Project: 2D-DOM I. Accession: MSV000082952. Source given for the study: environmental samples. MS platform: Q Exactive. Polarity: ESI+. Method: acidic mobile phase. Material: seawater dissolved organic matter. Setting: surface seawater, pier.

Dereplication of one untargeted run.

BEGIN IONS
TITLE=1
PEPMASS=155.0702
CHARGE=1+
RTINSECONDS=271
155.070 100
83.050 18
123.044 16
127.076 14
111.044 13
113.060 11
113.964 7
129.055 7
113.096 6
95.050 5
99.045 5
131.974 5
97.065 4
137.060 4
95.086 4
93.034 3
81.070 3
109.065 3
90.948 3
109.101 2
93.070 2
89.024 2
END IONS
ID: Peaks explained: 129.055 C6H9O3+, 127.076 C7H11O2+, 123.044 C7H7O2+, 113.060 C6H9O2+, 111.044 C6H7O2+, 83.050 C5H7O+. Ion formula C8H11O3+; adduct and structure open. Possibly formed in the source. Confidence 0.99.

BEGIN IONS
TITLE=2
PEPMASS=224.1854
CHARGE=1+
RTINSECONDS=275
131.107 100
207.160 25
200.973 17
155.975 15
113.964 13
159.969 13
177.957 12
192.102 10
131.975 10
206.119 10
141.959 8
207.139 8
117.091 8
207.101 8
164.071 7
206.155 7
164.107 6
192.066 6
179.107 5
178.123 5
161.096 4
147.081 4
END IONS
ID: Peaks explained: 207.160 C10H23O4+, 131.107 C7H15O2+. Ion C10H26NO4+, likely [M+NH4]+ of C10H22O4; structure open. Class: Organooxygen compounds. Confidence 0.93.
Structure candidates for C10H22O4 [M+NH4]+, most likely first: 0.14 COCC(C)OCC(C)OCC(C)O; 0.05 3-[3-(3-methoxypropoxy)propoxy]propan-1-ol, COCCCOCCCOCCCO; 0.81 not listed

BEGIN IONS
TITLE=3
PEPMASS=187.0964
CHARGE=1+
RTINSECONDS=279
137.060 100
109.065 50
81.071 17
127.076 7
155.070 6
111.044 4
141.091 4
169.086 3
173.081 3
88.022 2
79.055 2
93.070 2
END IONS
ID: Fragments: 137.060 C8H9O2+, 109.065 C7H9O+. Ion formula C9H15O4+; adduct and structure open. Confidence 1.00.

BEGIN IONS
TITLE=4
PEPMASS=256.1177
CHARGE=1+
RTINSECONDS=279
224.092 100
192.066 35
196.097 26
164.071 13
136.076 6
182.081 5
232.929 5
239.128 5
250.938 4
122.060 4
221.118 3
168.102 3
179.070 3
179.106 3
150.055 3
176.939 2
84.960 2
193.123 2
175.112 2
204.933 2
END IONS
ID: Fragments: 224.092 C11H14NO4+, 196.097 C10H14NO3+, 192.066 C10H10NO3+, 182.081 C9H12NO3+, 164.071 C9H10NO2+, 136.076 C8H10NO+. Ion C12H18NO5+, likely [M+H]+ of C12H17NO5; structure open. Confidence 0.93.
Structure candidates for C12H17NO5 [M+H]+, most likely first: 0.08 COC(=O)CCC1(C)C=C(CC(=O)OC)NC1=O; 0.06 COC(=O)C=C1CNC(=O)C1(C)CCC(=O)OC; 0.04 COC(=O)CCC1C(=O)NC2(C)OC(=O)CC12C; 0.82 not listed

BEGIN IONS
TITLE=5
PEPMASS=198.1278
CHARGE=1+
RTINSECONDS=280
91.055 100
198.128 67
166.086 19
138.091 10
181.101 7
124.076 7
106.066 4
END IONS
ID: Ion formula C14H16N+; adduct and structure open. Class: Benzene and substituted derivatives. Confidence 1.00.

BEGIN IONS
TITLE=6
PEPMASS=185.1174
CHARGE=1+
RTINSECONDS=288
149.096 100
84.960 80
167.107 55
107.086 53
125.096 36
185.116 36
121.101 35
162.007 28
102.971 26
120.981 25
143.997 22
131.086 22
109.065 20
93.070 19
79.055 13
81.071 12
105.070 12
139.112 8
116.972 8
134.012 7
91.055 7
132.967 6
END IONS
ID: Fragment formulas: 167.107 C10H15O2+, 149.096 C10H13O+, 131.086 C10H11+, 125.096 C8H13O+, 121.101 C9H13+, 107.086 C8H11+. Ion formula C10H17O3+; adduct and structure open. Confidence 1.00.

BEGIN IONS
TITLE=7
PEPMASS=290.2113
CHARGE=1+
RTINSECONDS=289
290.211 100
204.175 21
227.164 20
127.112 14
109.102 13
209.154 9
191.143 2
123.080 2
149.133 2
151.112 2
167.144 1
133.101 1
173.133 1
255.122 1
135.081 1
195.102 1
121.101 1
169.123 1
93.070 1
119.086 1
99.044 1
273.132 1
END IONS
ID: Main product ions: 209.154 C13H21O2+, 204.175 C14H22N+, 191.143 C13H19O+, 127.112 C8H15O+, 123.080 C8H11O+, 109.102 C8H13+. Ion formula C18H28NO2+; adduct and structure open. Confidence 0.96.

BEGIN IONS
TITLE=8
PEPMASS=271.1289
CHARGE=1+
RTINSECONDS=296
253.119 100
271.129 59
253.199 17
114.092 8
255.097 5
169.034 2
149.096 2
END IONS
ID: Ion formula probably C12H19N2O5+. Confidence 0.77.

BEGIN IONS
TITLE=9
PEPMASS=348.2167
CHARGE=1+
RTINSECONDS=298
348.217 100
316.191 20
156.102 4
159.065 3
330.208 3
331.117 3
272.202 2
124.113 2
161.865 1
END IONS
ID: Ion formula C20H30NO4+; adduct and structure open. Confidence 0.99.
Structure candidates for C20H29NO4 [M+H]+, most likely first: 0.08 COC1CCC2(C)C=NC3C4CC2C13C1CC2C(O)CC4(O)C1C2O (in silico); 0.03 COC12CCC(OCC(=O)O)CC1N(CCCc1ccccc1)CC2; 0.89 not listed

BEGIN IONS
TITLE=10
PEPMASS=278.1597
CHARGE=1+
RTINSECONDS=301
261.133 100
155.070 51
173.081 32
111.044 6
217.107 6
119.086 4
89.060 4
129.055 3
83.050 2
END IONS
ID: Fragment formulas: 261.133 C12H21O6+, 173.081 C8H13O4+. Ion formula C12H24NO6+; adduct and structure open. Confidence 1.00.

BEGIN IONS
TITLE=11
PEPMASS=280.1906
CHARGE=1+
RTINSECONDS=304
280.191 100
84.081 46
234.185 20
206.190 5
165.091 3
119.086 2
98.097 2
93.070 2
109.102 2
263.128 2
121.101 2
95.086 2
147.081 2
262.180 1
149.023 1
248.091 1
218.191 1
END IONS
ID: Main product ions: 234.185 C15H24NO+, 206.190 C14H24N+, 165.091 C10H13O2+, 119.086 C9H11+, 98.097 C6H12N+, 84.081 C5H10N+. Ion formula C16H26NO3+; adduct and structure open. Confidence 0.99.

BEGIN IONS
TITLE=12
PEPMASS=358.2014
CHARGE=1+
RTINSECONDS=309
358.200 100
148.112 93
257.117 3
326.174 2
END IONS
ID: Ion formula C21H28NO4+; adduct and structure open. Confidence 0.99.
